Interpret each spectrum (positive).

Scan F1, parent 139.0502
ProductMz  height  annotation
121.0396  100  C6H5N2O+ loss of H2O
56.9652  38
84.9598  16
139.0500  10  C6H7N2O2+ precursor
128.0189  6
134.9966  5
111.9683  5
93.0447  5  C5H5N2+ loss of CH2O2
116.9857  4
133.9806  4
98.9752  4
122.0432  4
102.9703  4
100.0242  3
74.0966  3
88.9524  3
97.9912  2
121.0755  2
Identity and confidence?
Ion C6H7N2O2+, likely [M+H]+ of C6H6N2O2; structure open. RT = 0.4 min.
Ranked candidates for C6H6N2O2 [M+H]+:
Urocanic acid, O=C(O)C=Cc1cnc[nH]1: 28%
2-methanimidoyl-1H-pyrrole-3-carboxylic acid, N=Cc1[nH]ccc1C(=O)O: 5%
2-aminonicotinic acid, Nc1ncccc1C(=O)O: 5%
none of these: 62%

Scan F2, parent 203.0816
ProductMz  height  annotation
203.0817  100  C11H11N2O2+ precursor
185.0708  24  C11H9N2O+ loss of H2O
111.0440  18  C6H7O2+ loss of C5H4N2
83.0494  11  C5H7O+
190.0499  6
139.9821  5
69.0339  5  C4H5O+
55.0547  3  C4H7+
125.0959  3
102.0917  3
97.1010  2
60.0448  2  C2H6NO+
126.0554  2  C6H8NO2+ loss of C5H3N
84.9599  2
85.0648  2
107.0850  2  C8H11+ loss of C3N2O2
158.0600  2  C10H8NO+ loss of CH3NO
162.0080  1
What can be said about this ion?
Ion formula C11H11N2O2+; adduct and structure open. RT = 1.7 min.
Ranked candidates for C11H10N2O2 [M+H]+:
Vasicinone, O=c1c2ccccc2nc2n1CCC2O: 11%
none of these: 89%

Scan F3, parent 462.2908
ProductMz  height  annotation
89.0597  100  C4H9O2+
87.0440  62  C4H7O2+
133.0860  50  C6H13O3+
90.0632  12
131.0704  9  C6H11O3+
292.9475  8
177.1123  7  C8H17O4+
134.0896  7
135.0907  7
156.1047  7
121.0864  6  C5H13O3+
What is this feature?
Ion C19H44NO11+, likely [M+NH4]+ of C19H40O11; structure open. RT = 2.0 min.
Ranked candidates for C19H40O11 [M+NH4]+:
COC(O)COCCOCCOCCOCCOCCOCCOCCOCCO: 41%
OCCOCCOCCOCCOCCOCCOCCOCCOCCOCO: 14%
none of these: 45%

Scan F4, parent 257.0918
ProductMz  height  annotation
215.0817  100  C12H11N2O2+ loss of C2H2O
257.0921  88  C14H13N2O3+ precursor
243.0763  26  C13H11N2O3+ loss of CH2
197.0708  8  C12H9N2O+ loss of C2H4O2
216.0854  5
74.0966  2
196.1697  2
238.0493  2
241.1405  2
167.1432  1
84.9598  1
240.1582  1
213.1961  1
154.1212  1
197.1729  1
111.0441  1
Annotation?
Ion C14H13N2O3+, likely [M+H]+ of C14H12N2O3; structure open. RT = 2.4 min.
Ranked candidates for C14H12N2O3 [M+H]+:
Harmic Acid Methyl Ester, COC(=O)c1nccc2c1[nH]c1cc(OC)ccc12: 9%
methyl 9-methyl-4-oxo-1H-pyrido[2,3-b]indole-2-carboxylate, COC(=O)c1cc(=O)c2c3ccccc3n(C)c2[nH]1: 6%
COC(=O)c1cc2c([nH]c3ccc(O)cc32)c(C)n1 (in silico): 4%
methyl 6-methoxy-9H-pyrido[3,4-b]indole-1-carboxylate, COC(=O)c1nccc2c1[nH]c1ccc(OC)cc12: 4%
COC(=O)c1ncc(OC)c2c1[nH]c1ccccc12: 3%
none of these: 74%

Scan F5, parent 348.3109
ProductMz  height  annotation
348.3109  100  C19H42NO4+ precursor
256.2628  25  C16H34NO+ loss of C3H8O3
300.2887  8  C18H38NO2+ loss of CH4O2
88.0757  5  C4H10NO+
95.0856  5  C7H11+
83.0854  4  C6H11+
81.0697  3  C6H9+
57.0703  3  C4H9+
74.0602  3  C3H8NO+
69.0700  2  C5H9+
166.1073  2  C6H16NO4+
121.1016  2  C9H13+
58.0656  2  C3H8N+
68.9824  2
63.0870  2
Best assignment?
Ion formula probably C19H42NO4+. RT = 3.7 min

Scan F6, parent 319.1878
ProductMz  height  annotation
123.1169  100  C9H15+
319.1890  74  C17H28NaO4+ precursor
81.0701  55  C6H9+
243.1589  10  C13H23O4+ loss of C4H5Na
183.1385  9  C11H19O2+
95.0855  5  C7H11+
109.1012  5  C8H13+
301.1422  5
67.0545  5  C5H7+
60.0449  4
181.1585  4
125.0966  3
135.1172  3
301.2117  3
69.0703  3
121.1012  3
133.1028  3
162.9291  2
What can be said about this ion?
Ion formula C17H28NaO4+; adduct and structure open. Another ion of the same compound would help confirm this. RT = 3.8 min

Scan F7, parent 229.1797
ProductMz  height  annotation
109.1012  100  C8H13+
67.0546  54  C5H7+
173.1173  52  C9H17O3+ loss of C4H8
155.1065  19  C9H15O2+ loss of C4H10O
99.0078  12
57.0704  11  C4H9+
95.0857  8  C7H11+
119.0857  8  C9H11+
137.0963  8
81.0700  7  C6H9+
83.0859  6  C6H11+
110.1042  3
55.0548  3
189.1140  3
93.0698  3
148.0872  3
71.0495  2
69.0705  2
Which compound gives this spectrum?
Ion C13H25O3+, likely [M+H]+ of C13H24O3; structure open. RT = 4.3 min

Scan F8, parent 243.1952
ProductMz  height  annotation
123.1169  100  C9H15+
187.1329  55  C10H19O3+ loss of C4H8
133.1012  29  C10H13+
81.0701  27  C6H9+
83.0856  17  C6H11+
57.0704  15  C4H9+
93.0700  12  C7H9+
109.1013  11  C8H13+
95.0855  10  C7H11+
59.0496  6  C3H7O+
67.0545  5  C5H7+
169.1222  5  C10H17O2+ loss of C4H10O
111.0806  4  C7H11O+
151.1112  4
85.0652  4  C5H9O+
71.0496  4
102.0916  4
141.1275  4
What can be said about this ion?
Ion C14H27O3+, likely [M+H]+ of C14H26O3; structure open. Class: Fatty Acyls. RT = 4.3 min.
Ranked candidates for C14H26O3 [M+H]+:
butyl 9-oxodecanoate, CCCCOC(=O)CCCCCCCC(C)=O: 31%
none of these: 69%

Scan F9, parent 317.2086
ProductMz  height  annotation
317.2103  100  C18H30NaO3+ precursor
109.1013  12  C8H13+
95.0858  11  C7H11+
81.0700  6  C6H9+
123.1172  6  C9H15+
83.0856  5  C6H11+
69.0702  4  C5H9+
97.1015  3  C7H13+
80.9479  3
315.0609  3
136.0527  3  C8H8O2+•
67.0546  3  C5H7+
What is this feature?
Ion formula C18H30NaO3+; adduct and structure open. Another ion of the same compound would help confirm this. RT = 4.5 min

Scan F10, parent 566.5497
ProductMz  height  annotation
264.2684  100  C18H34N+
282.2787  14  C18H36NO+
252.2675  10  C17H34N+
82.0653  3
265.2719  3
548.5430  3
80.9481  2
101.0705  2
321.1263  2
157.1117  2
107.9288  2
121.0053  2
158.9366  1
98.9175  1
59.0611  1
112.9550  1
63.9221  1
Best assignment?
Fragments are those of a ceramide. Mass fits Cer 18:1;O2/18:0, C36H71NO3, as [M+H]+. RT = 5.2 min

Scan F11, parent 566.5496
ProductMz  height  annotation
264.2684  100  C18H34N+
282.2780  36  C18H36NO+
310.3082  26
311.3133  14
281.2938  9
283.2820  6
299.3065  5
252.2694  5  C17H34N+
309.3275  5
82.0652  4  C5H8N+
270.7864  4
327.3377  4
548.5338  3
282.7940  3
222.1422  3
265.2742  3
257.0223  3
515.2137  3
Annotation?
[M+H]+ of Cer 18:1;O2/18:0, C36H71NO3 (rule-based lipid annotation). RT = 5.9 min

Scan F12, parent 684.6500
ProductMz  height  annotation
282.2787  100  C18H36NO+
60.0448  76  C2H6NO+
264.2679  46  C18H34N+
666.6405  42  C42H84NO4+ loss of H2O
300.2881  25
265.2529  16  C18H33O+
648.6334  7
86.0600  6  C4H8NO+
95.0856  6  C7H11+
109.1014  5  C8H13+
97.1010  5  C7H13+
252.2679  4  C17H34N+
81.0696  4  C6H9+
71.0858  4  C5H11+
121.1008  4
57.0703  4
270.0339  3
83.0854  3
What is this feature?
Ion C42H86NO5+, likely [M+H]+ of C42H85NO5; structure open. Class: Sphingolipids. RT = 6.0 min

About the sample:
Source given for the study: environmental samples
Instrument: Q Exactive
Preparation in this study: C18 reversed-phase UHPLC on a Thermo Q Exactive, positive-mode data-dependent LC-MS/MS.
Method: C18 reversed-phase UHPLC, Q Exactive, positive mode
Study: EMP 500 Metabolomics
